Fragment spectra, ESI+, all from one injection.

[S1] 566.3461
**>20%** 566.3434 [C27H53NO9P+ precursor] 425.3277 [C25H45O5+] 310.3052 184.0748 159.0666 [C7H11O4+] 125.0010 [C2H6O4P+] 109.1018 [C8H13+] 98.9860 86.0979 [C5H12N+] 85.1038 85.0316 81.0721
**<20%** 563.3915 562.3686 548.3384 [C27H51NO8P+] 427.3503 426.3299 341.3116 282.0660 227.0268 161.1302 129.1040 122.9554 116.9794 109.0717 107.0121 105.0745 104.1080 [C5H14NO+]
ID: Composition C27H53NO9P+; not identified further. Class: Glycerophospholipids. It comes off at 3.8 min.

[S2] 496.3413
**>20%** 184.0755 [C12H10NO+] 125.0027 86.0983
**<20%** 496.3382 [C24H51NO7P+ precursor] 258.1049 224.1056 185.0751 164.0186 159.0898 156.0825 143.0093 [C2H8O5P+] 123.0620 116.9975 111.0439 107.0493 105.1130 104.1091 98.9866 95.0912 83.0895 81.0716
ID: Composition C24H51NO7P+; not identified further. Class: Glycerophospholipids. It comes off at 3.4 min.

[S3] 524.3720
**>20%** 524.3732 [C26H55NO7P+ precursor] 184.0760 [C12H10NO+] 125.0026 104.1090 86.0986
**<20%** 506.3727 421.2676 354.3007 342.3186 341.3079 258.1102 199.0404 185.0794 172.1395 155.0121 143.0099 [C2H8O5P+] 123.0896 118.9682 113.0619 105.1138 98.9855 [H4O4P+] 95.0872 [C7H11+] 95.0487 88.0425 87.1019 86.0613 84.0838 81.0366
ID: Lipid LPC 18:0 (C26H54NO7P, [M+H]+), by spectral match. Alternative with the same formula: LPC 18:0 or its isomer PC O-18:0. Compound class: lysophosphatidylcholine. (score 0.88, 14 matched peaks). It comes off at 3.7 min.

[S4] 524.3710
**>20%** 184.0753 125.0016 [C2H6O4P+] 104.1091 86.0981 [C5H12N+]
**<20%** 524.3685 [C26H55NO7P+ precursor] 506.3653 [C26H53NO6P+] 342.3063 341.3088 155.0165 144.0651 143.0138 105.1094 98.9875 88.0403 [C3H6NO2+] 87.1017 81.0735
ID: [M+H]+ of LPC 18:0, C26H54NO7P; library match, given at the level the spectrum supports. Branching and the place of the chain on the backbone are not determined. Class: lysophosphatidylcholine. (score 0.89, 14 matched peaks). It comes off at 3.7 min.

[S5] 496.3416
**>20%** 184.0755 [C12H10NO+] 125.0016 104.1084 [C5H14NO+] 86.0986
**<20%** 496.3383 [C24H51NO7P+ precursor] 478.3287 185.0780 144.0141 143.0110 98.9877 87.1024
ID: lysophosphatidylcholine; LPC 16:0; C24H50NO7P; [M+H]+. The spectrum gives chain length, not branching or attachment site. It comes off at 3.5 min.

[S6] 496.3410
**>20%** 184.0759 [C12H10NO+] 125.0015 [C2H6O4P+] 104.1096 86.0985
**<20%** 496.3437 [C24H51NO7P+ precursor] 313.2785 258.1127 185.0794 166.0615 143.0117 105.1149 98.9877 87.1007
ID: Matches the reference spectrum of LPC 16:0: C24H51NO7P, ion [M]+. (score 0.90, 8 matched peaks). It comes off at 3.5 min.

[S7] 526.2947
**>20%** 386.2809 385.2780 [C25H37O3+] 105.0710 [C8H9+] 98.9845 [H4O4P+] 91.0572 79.0571
**<20%** 309.1095 [C12H22O7P+] 250.1819 [C15H24NO2+] 184.0816 155.0107 [C3H8O5P+] 143.0890 142.0804 131.0880 129.0710 [C10H9+] 123.0615 121.0638 [C8H9O+] 119.0843 [C9H11+] 117.0730 109.0695 105.0465 95.0891 95.0510 89.0463 86.0993 86.0629 85.1027 [C6H13+] 82.0652 [C5H8N+] 81.0729
ID: Level 3: LPE 22:6 | C27H44NO7P | [M+H]+. Double-bond position and branching are not determined. It comes off at 3.4 min.

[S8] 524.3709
**>20%** 524.3707 [C26H55NO7P+ precursor] 184.0745 125.0015 [C2H6O4P+] 104.1080 [C5H14NO+] 86.0984
**<20%** 522.3428 506.3661 [C26H53NO6P+] 342.3234 341.3072 [C21H41O3+] 185.0792 174.1439 166.0689 163.0741 151.1139 139.0671 132.0899 123.0560 109.1046 106.0497 98.9851 [H4O4P+] 93.0743 91.0569 88.0397 [C3H6NO2+] 87.1024 86.0628 84.0845 83.0881 79.0551 [C6H7+]
ID: Lipid: LPC 18:0 (C26H54NO7P, [M+H]+). Branching and the place of the chain on the backbone are not determined. It comes off at 3.7 min.

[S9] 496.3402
**>20%** 496.3414 [C24H51NO7P+ precursor] 184.0754 125.0019 104.1105 86.0984
**<20%** 478.3330 313.2737 258.1192 186.0757 185.0798 143.0122 109.1017 105.1157 98.9843 [H4O4P+] 87.1050
ID: Composition C24H51NO7P+; not identified further. Class: Glycerophospholipids. It comes off at 3.4 min.

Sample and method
Instrument: maXis
This injection: run type: blank
Study: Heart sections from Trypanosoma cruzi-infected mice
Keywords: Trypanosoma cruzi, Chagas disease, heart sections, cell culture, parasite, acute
